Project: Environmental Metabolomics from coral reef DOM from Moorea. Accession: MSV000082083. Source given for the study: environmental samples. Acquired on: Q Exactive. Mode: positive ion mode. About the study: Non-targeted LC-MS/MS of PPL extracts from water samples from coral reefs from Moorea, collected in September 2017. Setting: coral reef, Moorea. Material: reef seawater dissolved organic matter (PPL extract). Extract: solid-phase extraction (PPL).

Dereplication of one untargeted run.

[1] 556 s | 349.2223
(83.0493 6.0) C5H7O+
(89.0598 6.2) C4H9O2+
(97.0649 2.6)
(99.0805 2.9)
(101.0962 3.6)
(103.0391 2.0)
(111.0442 21.3) C6H7O2+
(115.0754 12.2) C6H11O2+
(129.0547 9.4) C6H9O3+
(143.0704 5.4) C7H11O3+
(155.0704 44.7) C8H11O3+ (loss of C9H22O4)
(157.0861 2.1)
(161.0812 4.2) C7H13O4+ (loss of C10H20O3)
(173.0813 2.6)
(187.0966 100.0) C9H15O4+ (loss of C8H18O3)
(207.1591 4.7) C10H23O4+ (loss of C7H10O3)
(261.1331 4.9) C12H21O6+ (loss of C5H12O)
Assignment: Likely formula C17H32O7 ([M+H]+, ion C17H33O7+).

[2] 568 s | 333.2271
(81.0702 62.6) C6H9+
(93.0701 36.1) C7H9+
(95.0856 57.7) C7H11+
(105.0701 43.1) C8H9+
(107.0855 49.6) C8H11+
(109.0651 36.9) C7H9O+
(109.1014 56.4) C8H13+
(119.0856 58.3) C9H11+
(121.1013 54.1) C9H13+
(133.1014 41.8) C10H13+
(145.1015 45.6) C11H13+ (loss of C6H20O6)
(147.1167 37.9) C11H15+ (loss of C6H18O6)
(157.1016 37.8) C12H13+ (loss of C5H20O6)
(159.1170 36.7) C12H15+ (loss of C5H18O6)
(185.1322 35.9) C14H17+ (loss of C3H16O6)
(215.1280 100.0) C11H19O4+ (loss of C6H14O2)
(221.1535 46.8) C14H21O2+ (loss of C3H12O4)
(255.1741 35.7)
(269.1903 38.8)
(287.2007 59.0)
(297.1844 43.7)
(315.1955 90.8)
Assignment: Composition C17H33O6+; not identified further. Another ion of the same compound would help confirm this.

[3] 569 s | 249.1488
(91.0543 5.8) C7H7+ (loss of C8H14O3)
(107.0858 5.5) C8H11+ (loss of C7H10O3)
(119.0857 15.4) C9H11+ (loss of C6H10O3)
(121.1014 5.5) C9H13+ (loss of C6H8O3)
(133.1014 21.5) C10H13+ (loss of C5H8O3)
(135.1171 6.0) C10H15+ (loss of C5H6O3)
(147.0807 13.2) C10H11O+ (loss of C5H10O2)
(147.1171 9.7) C11H15+ (loss of C4H6O3)
(161.0965 5.5) C11H13O+ (loss of C4H8O2)
(161.1327 12.2) C12H17+ (loss of C3H4O3)
(171.1171 6.9) C13H15+ (loss of C2H6O3)
(175.0758 6.9) C11H11O2+ (loss of C4H10O)
(175.1118 6.0) C12H15O+ (loss of C3H6O2)
(189.1276 12.0) C13H17O+ (loss of C2H4O2)
(189.1639 5.5)
(193.0861 6.6) C11H13O3+ (loss of C4H8)
(203.1797 12.2)
(217.1228 12.2)
(221.1542 18.9)
(231.1381 6.4) C15H19O2+ (loss of H2O)
(231.1743 7.0)
(249.1490 100.0) C15H21O3+ (precursor)
Assignment: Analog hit: Walleminone | C=C1CC(O)C(O)C(C)C(=O)CC2C1CC2(C)C | [M+H-H2O]+ | delta +13.9793 | +O -H2. 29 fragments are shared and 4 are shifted. That gives C15H21O3+. The scaffold is a hypothesis.

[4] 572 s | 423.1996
(81.0700 17.9) C6H9+
(85.0650 7.3) C5H9O+
(93.0700 16.1) C7H9+
(95.0856 20.2) C7H11+
(105.0700 7.8) C8H9+
(107.0857 12.5) C8H11+
(109.1013 12.0) C8H13+
(111.0806 7.4) C7H11O+
(119.0857 12.5) C9H11+
(121.1014 13.5) C9H13+
(131.0858 7.4) C10H11+
(133.1010 11.2) C10H13+
(135.1172 7.1) C10H15+
(145.1012 10.0) C11H13+
(147.1172 9.1) C11H15+
(151.1125 7.2) C10H15O+
(157.1021 10.4) C12H13+
(159.1170 7.5) C12H15+
(161.1326 8.3) C12H17+
(277.2162 21.8) C18H29O2+ (loss of C2H3NaO6)
(405.2399 19.4)
(423.2003 100.0) C20H32NaO8+ (precursor)
Assignment: Likely formula C20H32O8 ([M+Na]+, ion C20H32NaO8+). Another ion of the same compound would help confirm this.

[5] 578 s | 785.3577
(97.1013 2.8) C7H13+
(101.0598 5.0) C5H9O2+
(111.0442 15.1) C6H7O2+
(125.0962 2.9) C8H13O+
(129.0547 6.4) C6H9O3+
(169.0474 7.9) C6H10NaO4+
(169.0862 4.7) C9H13O3+
(187.0967 15.2) C9H15O4+
(209.0788 8.5) C9H14NaO4+
(227.0896 12.8) C9H16NaO5+
(227.1266 4.3)
(245.1385 4.2) C12H21O5+
(267.1205 5.6) C12H20NaO5+
(355.1369 21.4) C15H24NaO8+
(395.1681 14.9) C18H28NaO8+
(413.1789 19.7) C18H30NaO9+
(453.2102 11.0) C21H34NaO9+
(541.2267 12.2)
(581.2578 8.2)
(599.2689 8.8)
(639.2993 5.0) C30H48NaO13+ (loss of C6H10O4)
(785.3577 100.0) C36H58NaO17+ (precursor)
Assignment: Likely formula C36H58O17 ([M+Na]+, ion C36H58NaO17+).
